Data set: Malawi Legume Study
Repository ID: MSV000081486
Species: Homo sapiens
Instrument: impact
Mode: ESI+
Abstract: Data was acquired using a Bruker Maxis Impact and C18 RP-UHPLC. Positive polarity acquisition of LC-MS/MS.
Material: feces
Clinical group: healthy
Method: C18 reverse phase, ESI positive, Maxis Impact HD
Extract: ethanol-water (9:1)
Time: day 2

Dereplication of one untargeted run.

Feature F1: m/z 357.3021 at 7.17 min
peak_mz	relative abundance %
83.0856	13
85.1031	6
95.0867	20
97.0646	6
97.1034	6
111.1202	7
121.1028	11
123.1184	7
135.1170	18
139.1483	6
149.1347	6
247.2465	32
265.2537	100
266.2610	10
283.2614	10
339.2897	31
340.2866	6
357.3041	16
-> Ion C21H41O4+, likely [M+H]+ of C21H40O4; structure open.
Annotated peaks: 357.3041 = C21H41O4+ (precursor); 339.2897 = C21H39O3+ loss of H2O; 265.2537 = C18H33O+ loss of C3H8O3; 149.1347 = C11H17+; 139.1483 = C10H19+; 135.1170 = C10H15+; 123.1184 = C9H15+; 121.1028 = C9H13+; 97.0646 = C6H9O+; 95.0867 = C7H11+; 85.1031 = C6H13+; 83.0856 = C6H11+

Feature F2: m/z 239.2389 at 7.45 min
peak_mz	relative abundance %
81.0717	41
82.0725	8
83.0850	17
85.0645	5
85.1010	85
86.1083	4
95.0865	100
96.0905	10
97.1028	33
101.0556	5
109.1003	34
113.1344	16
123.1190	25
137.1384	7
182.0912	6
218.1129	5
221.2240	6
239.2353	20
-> The ion is C16H31O+.
Annotated peaks: 123.1190 = C9H15+; 113.1344 = C8H17+; 109.1003 = C8H13+; 97.1028 = C7H13+; 95.0865 = C7H11+; 85.1010 = C6H13+; 85.0645 = C5H9O+; 83.0850 = C6H11+; 81.0717 = C6H9+

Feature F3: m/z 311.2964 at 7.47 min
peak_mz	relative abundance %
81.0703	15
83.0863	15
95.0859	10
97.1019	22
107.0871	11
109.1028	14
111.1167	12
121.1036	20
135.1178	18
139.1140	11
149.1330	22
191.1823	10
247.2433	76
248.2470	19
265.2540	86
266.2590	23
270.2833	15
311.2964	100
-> Ion C20H39O2+, likely [M+H]+ of C20H38O2; structure open.
Annotated peaks: 311.2964 = C20H39O2+ (precursor); 265.2540 = C18H33O+ loss of C2H6O; 247.2433 = C18H31+ loss of C2H8O2; 149.1330 = C11H17+; 139.1140 = C9H15O+; 135.1178 = C10H15+; 111.1167 = C8H15+; 109.1028 = C8H13+; 107.0871 = C8H11+; 97.1019 = C7H13+; 95.0859 = C7H11+; 83.0863 = C6H11+; 81.0703 = C6H9+

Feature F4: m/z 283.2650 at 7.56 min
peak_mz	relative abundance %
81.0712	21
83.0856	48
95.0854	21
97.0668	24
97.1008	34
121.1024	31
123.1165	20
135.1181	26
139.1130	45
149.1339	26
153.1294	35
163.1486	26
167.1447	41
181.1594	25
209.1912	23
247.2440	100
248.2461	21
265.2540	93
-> The ion is C18H35O2+.
Annotated peaks: 265.2540 = C18H33O+ loss of H2O; 247.2440 = C18H31+ loss of 2 H2O; 209.1912 = C14H25O+ loss of C4H10O; 181.1594 = C12H21O+; 167.1447 = C11H19O+; 153.1294 = C10H17O+; 149.1339 = C11H17+; 139.1130 = C9H15O+; 135.1181 = C10H15+; 123.1165 = C9H15+; 121.1024 = C9H13+; 97.1008 = C7H13+; 97.0668 = C6H9O+; 95.0854 = C7H11+; 83.0856 = C6H11+; 81.0712 = C6H9+

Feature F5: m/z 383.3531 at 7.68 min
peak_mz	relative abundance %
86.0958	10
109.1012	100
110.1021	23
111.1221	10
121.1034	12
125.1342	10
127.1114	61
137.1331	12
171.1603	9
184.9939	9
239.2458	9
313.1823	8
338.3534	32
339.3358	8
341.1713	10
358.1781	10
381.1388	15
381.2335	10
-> The ion is C24H47O3+.
Annotated peaks: 137.1331 = C10H17+; 127.1114 = C8H15O+; 125.1342 = C9H17+; 121.1034 = C9H13+; 109.1012 = C8H13+

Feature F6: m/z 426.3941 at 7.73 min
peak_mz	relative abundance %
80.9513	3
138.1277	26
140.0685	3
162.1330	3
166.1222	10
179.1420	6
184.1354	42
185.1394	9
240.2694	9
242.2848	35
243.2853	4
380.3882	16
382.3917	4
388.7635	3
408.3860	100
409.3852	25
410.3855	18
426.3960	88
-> Ion C26H52NO3+, likely [M+H]+ of C26H51NO3; structure open.
Annotated peaks: 426.3960 = C26H52NO3+ (precursor); 408.3860 = C26H50NO2+ loss of H2O; 380.3882 = C25H50NO+ loss of CH2O2; 242.2848 = C16H36N+; 240.2694 = C16H34N+; 184.1354 = C10H18NO2+; 166.1222 = C10H16NO+; 138.1277 = C9H16N+
Candidates for C26H51NO3 [M+H]+, with the chance of each: CCCCCCCCCCCCCCCCNC(=O)CCCCCCCCC(=O)O (in silico), p=18%; not listed, p=82%

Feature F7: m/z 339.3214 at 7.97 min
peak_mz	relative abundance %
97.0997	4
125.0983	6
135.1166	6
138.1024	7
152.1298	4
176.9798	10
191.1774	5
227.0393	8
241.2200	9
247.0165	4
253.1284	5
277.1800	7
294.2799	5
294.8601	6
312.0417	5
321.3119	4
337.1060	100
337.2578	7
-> No confident match or formula.

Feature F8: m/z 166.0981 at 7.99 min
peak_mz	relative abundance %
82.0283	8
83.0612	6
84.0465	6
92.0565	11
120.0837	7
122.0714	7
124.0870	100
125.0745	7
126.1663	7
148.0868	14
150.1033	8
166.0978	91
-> Ion C8H12N3O+, likely [M+H]+ of C8H11N3O; structure open.
Annotated peaks: 166.0978 = C8H12N3O+ (precursor); 148.0868 = C8H10N3+ loss of H2O; 124.0870 = C6H10N3+ loss of C2H2O; 122.0714 = C6H8N3+ loss of C2H4O; 83.0612 = C4H7N2+ loss of C4H5NO; 82.0283 = C4H4NO+ loss of C4H8N2
Candidates for C8H11N3O [M+H]+, with the chance of each: N-(4,6-dimethylpyrimidin-2-yl)acetamide, CC(=O)Nc1nc(C)cc(C)n1, p=6%; 1-(4,6-dimethyl-1,3,5-triazin-2-yl)propan-2-one, CC(=O)Cc1nc(C)nc(C)n1, p=5%; CC(=O)Nc1cnc(C)nc1C (in silico), p=3%; N-(2,5-dimethylpyrimidin-4-yl)acetamide, CC(=O)Nc1nc(C)ncc1C (in silico), p=3%; not listed, p=83%

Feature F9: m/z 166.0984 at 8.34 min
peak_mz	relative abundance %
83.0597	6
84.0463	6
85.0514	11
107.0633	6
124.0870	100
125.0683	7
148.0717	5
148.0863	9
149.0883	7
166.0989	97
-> Ion C8H12N3O+, likely [M+H]+ of C8H11N3O; structure open.
Annotated peaks: 166.0989 = C8H12N3O+ (precursor); 148.0863 = C8H10N3+ loss of H2O; 124.0870 = C6H10N3+ loss of C2H2O; 84.0463 = C4H6NO+ loss of C4H6N2; 83.0597 = C4H7N2+ loss of C4H5NO
Candidates for C8H11N3O [M+H]+, with the chance of each: N-(2,5-dimethylpyrimidin-4-yl)acetamide, CC(=O)Nc1nc(C)ncc1C (in silico), p=8%; N-(2,6-dimethylpyrimidin-4-yl)acetamide, CC(=O)Nc1cc(C)nc(C)n1 (in silico), p=6%; N-(4,6-dimethylpyrimidin-2-yl)acetamide, CC(=O)Nc1nc(C)cc(C)n1, p=6%; not listed, p=80%

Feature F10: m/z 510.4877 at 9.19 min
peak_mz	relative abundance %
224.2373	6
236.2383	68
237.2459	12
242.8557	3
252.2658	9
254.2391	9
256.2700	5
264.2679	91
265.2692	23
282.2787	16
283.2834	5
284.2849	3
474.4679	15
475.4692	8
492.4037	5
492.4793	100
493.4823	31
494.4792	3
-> [M+H]+ of Cer 32:1;O2, C32H63NO3 (rule-based lipid annotation).
Annotated peaks: 492.4793 = C32H62NO2+ loss of H2O; 474.4679 = C32H60NO+ loss of 2 H2O; 282.2787 = C18H36NO+; 264.2679 = C18H34N+; 236.2383 = C16H30N+; 224.2373 = C15H30N+

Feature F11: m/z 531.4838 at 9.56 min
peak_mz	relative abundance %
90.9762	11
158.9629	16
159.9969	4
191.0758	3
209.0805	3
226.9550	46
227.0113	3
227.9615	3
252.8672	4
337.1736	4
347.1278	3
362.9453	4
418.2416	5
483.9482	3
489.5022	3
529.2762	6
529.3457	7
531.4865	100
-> Not annotated.

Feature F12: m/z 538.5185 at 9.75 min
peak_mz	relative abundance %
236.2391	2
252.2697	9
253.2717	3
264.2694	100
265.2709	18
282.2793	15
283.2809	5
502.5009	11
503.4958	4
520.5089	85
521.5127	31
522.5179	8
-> [M+H]+ of Cer 18:1;O2/16:0, C34H67NO3 (rule-based lipid annotation). Double-bond positions are not determined.
Annotated peaks: 520.5089 = C34H66NO2+ loss of H2O; 502.5009 = C34H64NO+ loss of 2 H2O; 282.2793 = C18H36NO+; 264.2694 = C18H34N+; 252.2697 = C17H34N+

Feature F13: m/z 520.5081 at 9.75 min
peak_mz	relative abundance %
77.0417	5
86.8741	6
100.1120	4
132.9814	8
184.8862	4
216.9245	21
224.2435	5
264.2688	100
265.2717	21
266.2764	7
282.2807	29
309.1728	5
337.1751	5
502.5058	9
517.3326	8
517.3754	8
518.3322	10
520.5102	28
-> Ion formula probably C34H66NO2+. Likely class: Sphingolipids.
Annotated peaks: 520.5102 = C34H66NO2+ (precursor); 502.5058 = C34H64NO+ loss of H2O; 282.2807 = C18H36NO+; 264.2688 = C18H34N+; 100.1120 = C6H14N+

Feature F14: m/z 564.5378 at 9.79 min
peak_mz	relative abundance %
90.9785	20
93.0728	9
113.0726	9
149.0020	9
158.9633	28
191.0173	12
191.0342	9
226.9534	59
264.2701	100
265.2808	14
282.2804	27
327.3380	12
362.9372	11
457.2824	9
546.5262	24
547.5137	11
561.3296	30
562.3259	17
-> Head-group and chain ions give ceramide: Cer 18:1;O2/18:1, C36H69NO3, [M+H]+.
Annotated peaks: 547.5137 = C36H67O3+ loss of NH3; 546.5262 = C36H68NO2+ loss of H2O; 282.2804 = C18H36NO+; 264.2701 = C18H34N+
